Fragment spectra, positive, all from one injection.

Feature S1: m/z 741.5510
strong (>30%): 558.4876 682.4796 [C36H70NNaO7P+ (C3H9N lost)]
medium (5-30%): 62.0536 86.0968 [C5H12N+] 91.9488 91.9551 146.9823 [C2H5NaO4P+]
weak (<5%): 52.0504 250.7584 379.1868 381.8294 393.1724
Ion C39H79N2NaO7P+, likely [M+Na]+ of C39H79N2O7P; structure open. Likely class: Sphingolipids. (p = 0.95). Retention 470 s. CE 27.5.

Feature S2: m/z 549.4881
strong (>30%): 57.0704 [C4H9+] 69.0701 [C5H9+] 71.0858 [C5H11+] 81.0702 [C6H9+] 83.0858 [C6H11+] 91.9484 91.9542 95.0859 [C7H11+] 97.1018 [C7H13+] 109.1016 [C8H13+] 121.1014 [C9H13+] 135.1165 [C10H15+] 549.4854 [precursor]
medium (5-30%): 67.0545 [C5H7+] 78.8996 85.1011 [C6H13+]
Ion C35H65O4+, likely [M+H-H2O]+ of C35H66O5; structure open. Likely class: Glycerolipids. (p = 0.93). Retention 470 s. CE 27.5.

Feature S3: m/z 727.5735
strong (>30%): 184.0739 [C5H15NO4P+]
medium (5-30%): 91.9496
weak (<5%): 54.0073 60.0806 86.0973 125.0002 146.0174 164.9673 213.2415 244.1492 255.9756 468.1367
Lipid: SM 36:3;O2 (C41H79N2O6P, [M+H]+). Retention 471 s. CE 27.5.

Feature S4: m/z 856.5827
strong (>30%): 184.0739 [C5H15NO4P+]
weak (<5%): 86.0967 [C5H12N+] 91.9520
[M+H]+ of PC 42:9, C50H82NO8P. (p = 0.96). Retention 473 s. CE 27.5.

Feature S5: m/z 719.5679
strong (>30%): 184.0740 [C5H15NO4P+]
weak (<5%): 86.0966
Ion C39H80N2O7P+, likely [M+H]+ of C39H79N2O7P; structure open. (p = 0.91). Retention 473 s. CE 27.5.

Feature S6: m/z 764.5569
strong (>30%): 184.0739 [C5H15NO4P+]
medium (5-30%): 86.0967 [C5H12N+] 91.9526
weak (<5%): 623.5035
ether phosphatidylcholine; PC O-36:6; C44H78NO7P; [M+H]+. Retention 475 s. CE 27.5.

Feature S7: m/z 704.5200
strong (>30%): 184.0740 [C5H15NO4P+]
weak (<5%): 91.9488 91.9546 104.1075 178.8435 198.0058 325.2515 417.0035
[M+H]+ of PC 30:1, C38H74NO8P (rule-based lipid annotation). Retention 475 s. CE 27.5.

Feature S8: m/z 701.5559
strong (>30%): 184.0740 [C5H15NO4P+]
medium (5-30%): 91.9485 91.9543
weak (<5%): 53.9341 85.1071 86.0966 [C5H12N+] 680.9003
Level 3: SM 34:2;O2 | C39H77N2O6P | [M+H]+. Sum composition; the individual chains are not resolved. Retention 476 s. CE 27.5.

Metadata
Mass spectrometer: Thermo Q Exactive Orbitrap
Run type: pooled QC
Sample: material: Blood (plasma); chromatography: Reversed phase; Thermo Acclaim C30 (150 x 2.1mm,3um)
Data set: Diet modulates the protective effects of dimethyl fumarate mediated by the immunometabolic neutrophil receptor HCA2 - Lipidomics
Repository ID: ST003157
